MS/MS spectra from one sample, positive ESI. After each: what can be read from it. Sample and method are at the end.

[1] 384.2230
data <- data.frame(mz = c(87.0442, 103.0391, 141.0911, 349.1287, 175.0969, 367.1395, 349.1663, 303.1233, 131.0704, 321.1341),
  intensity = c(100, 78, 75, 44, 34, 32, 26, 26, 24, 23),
  ion = c("C4H7O2+", "C4H7O3+", "C8H13O2+", NA, "C8H15O4+", NA, NA, NA, "C6H11O3+", NA))
Annotation: Ion C16H34NO9+, likely [M+NH4]+ of C16H30O9; structure open. Retention 4.9 min.

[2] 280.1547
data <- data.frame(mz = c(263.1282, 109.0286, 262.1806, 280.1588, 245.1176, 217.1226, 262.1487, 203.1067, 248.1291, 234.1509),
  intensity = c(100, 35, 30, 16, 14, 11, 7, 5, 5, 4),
  ion = c("C15H19O4+ loss of NH3", "C6H5O2+", NA, NA, "C15H17O3+ loss of H2O + NH3", "C14H17O2+ loss of CH5NO2", NA, "C13H15O2+ loss of C2H7NO2", "C14H18NO3+ loss of CH4O", NA))
Annotation: The ion is C15H22NO4+. Retention 6.6 min.

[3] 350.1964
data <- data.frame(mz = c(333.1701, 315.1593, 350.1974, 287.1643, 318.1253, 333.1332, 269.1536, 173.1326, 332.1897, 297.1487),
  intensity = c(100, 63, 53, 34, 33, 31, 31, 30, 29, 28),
  ion = c("C19H25O5+ loss of NH3", "C19H23O4+ loss of H2O + NH3", "C19H28NO5+ (precursor)", "C18H23O3+ loss of CH5NO2", NA, NA, "C18H21O2+ loss of CH7NO3", "C13H17+", NA, "C19H21O3+ loss of 2 H2O + NH3"))
Annotation: The ion is C19H28NO5+. Retention 6.9 min.

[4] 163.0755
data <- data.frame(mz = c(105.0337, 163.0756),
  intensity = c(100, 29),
  ion = c("C7H5O+ loss of C3H6O", "C10H11O2+ (precursor)"))
Annotation: The ion is C10H11O2+. Retention 7.5 min.

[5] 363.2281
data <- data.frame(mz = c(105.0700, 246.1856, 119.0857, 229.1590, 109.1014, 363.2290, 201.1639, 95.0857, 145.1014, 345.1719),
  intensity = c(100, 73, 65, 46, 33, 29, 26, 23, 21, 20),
  ion = c("C8H9+", "C16H24NO+", "C9H11+", "C16H21O+", "C8H13+", "C20H31N2O4+ (precursor)", "C15H21+", "C7H11+", "C11H13+", NA))
Annotation: The ion is C20H31N2O4+. Retention 6.1 min.

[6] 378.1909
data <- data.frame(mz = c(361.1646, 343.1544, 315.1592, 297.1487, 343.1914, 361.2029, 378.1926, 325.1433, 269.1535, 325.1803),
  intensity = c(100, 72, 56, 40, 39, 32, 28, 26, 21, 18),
  ion = c("C20H25O6+ loss of NH3", "C20H23O5+ loss of H2O + NH3", "C19H23O4+ loss of CH5NO2", "C19H21O3+ loss of CH7NO3", NA, NA, "C20H28NO6+ (precursor)", "C20H21O4+ loss of 2 H2O + NH3", "C18H21O2+", NA))
Annotation: Ion C20H28NO6+, likely [M+NH4]+ of C20H24O6; structure open. Retention 7.4 min.

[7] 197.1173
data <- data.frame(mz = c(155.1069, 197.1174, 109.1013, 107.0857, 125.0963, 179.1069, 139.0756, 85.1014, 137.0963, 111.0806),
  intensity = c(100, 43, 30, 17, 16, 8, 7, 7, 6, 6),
  ion = c("C9H15O2+ loss of C2H2O", "C11H17O3+ (precursor)", "C8H13+ loss of C3H4O3", "C8H11+ loss of C3H6O3", "C8H13O+ loss of C3H4O2", "C11H15O2+ loss of H2O", "C8H11O2+ loss of C3H6O", "C6H13+", "C9H13O+ loss of C2H4O2", "C7H11O+ loss of C4H6O2"))
Annotation: The ion is C11H17O3+. Retention 5.3 min.

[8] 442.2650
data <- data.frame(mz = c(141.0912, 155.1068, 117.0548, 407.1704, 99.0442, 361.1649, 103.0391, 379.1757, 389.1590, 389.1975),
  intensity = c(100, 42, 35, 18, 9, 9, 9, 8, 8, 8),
  ion = c("C8H13O2+", "C9H15O2+", "C5H9O3+", NA, "C5H7O2+", NA, "C4H7O3+", NA, NA, NA))
Annotation: Ion C19H40NO10+, likely [M+NH4]+ of C19H36O10; structure open. Retention 6.3 min.

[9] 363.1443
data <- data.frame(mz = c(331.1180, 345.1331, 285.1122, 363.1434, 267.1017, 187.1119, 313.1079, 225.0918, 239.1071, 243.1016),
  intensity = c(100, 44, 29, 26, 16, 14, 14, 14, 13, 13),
  ion = c("C18H19O6+ loss of CH4O", "C19H21O6+ loss of H2O", "C17H17O4+ loss of C2H6O3", "C19H23O7+ (precursor)", "C17H15O3+ loss of C2H8O4", "C13H15O+", "C18H17O5+ loss of CH6O2", "C15H13O2+", "C16H15O2+", "C15H15O3+"))
Annotation: The ion is C19H23O7+. Retention 7.7 min.

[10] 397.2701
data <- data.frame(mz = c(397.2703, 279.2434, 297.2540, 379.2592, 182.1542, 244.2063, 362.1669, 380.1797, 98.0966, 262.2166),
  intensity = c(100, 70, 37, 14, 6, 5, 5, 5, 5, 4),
  ion = c("C21H37N2O5+ (precursor)", "C17H31N2O+", "C17H33N2O2+", "C21H35N2O4+ loss of H2O", "C11H20NO+", "C17H26N+", NA, NA, "C6H12N+", "C17H28NO+"))
Annotation: Ion C21H37N2O5+, likely [M+H]+ of C21H36N2O5; structure open. Retention 5.7 min.

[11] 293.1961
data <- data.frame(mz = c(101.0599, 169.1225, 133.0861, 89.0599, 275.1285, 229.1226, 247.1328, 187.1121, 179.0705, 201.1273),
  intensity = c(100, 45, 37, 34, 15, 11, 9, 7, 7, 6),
  ion = c("C5H9O2+", NA, "C6H13O3+", "C4H9O2+", NA, NA, NA, NA, NA, NA))
Annotation: Ion C14H29O6+, likely [M+H]+ of C14H28O6; structure open. Retention 6.1 min.

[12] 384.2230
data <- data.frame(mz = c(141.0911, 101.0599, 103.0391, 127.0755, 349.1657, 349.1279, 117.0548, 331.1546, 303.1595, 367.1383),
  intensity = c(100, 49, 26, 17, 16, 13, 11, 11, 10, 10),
  ion = c("C8H13O2+", "C5H9O2+", "C4H7O3+", "C7H11O2+", NA, NA, "C5H9O3+", NA, NA, NA))
Annotation: Ion C16H34NO9+, likely [M+NH4]+ of C16H30O9; structure open. Retention 5.3 min.
Structure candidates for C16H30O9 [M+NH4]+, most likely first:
  CC(C)(C)OC(=O)COCCOCCOCCOCCOCC(=O)O: 0.10
  not listed: 0.90

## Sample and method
Source given for the study: Ocean Environmental Samples
MS platform: Q Exactive
Study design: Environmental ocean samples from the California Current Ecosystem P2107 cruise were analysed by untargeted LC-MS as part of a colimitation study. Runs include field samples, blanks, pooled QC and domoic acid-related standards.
This injection: method: Q Exactive
Title: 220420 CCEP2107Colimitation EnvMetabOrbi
Tags: Ocean
Repository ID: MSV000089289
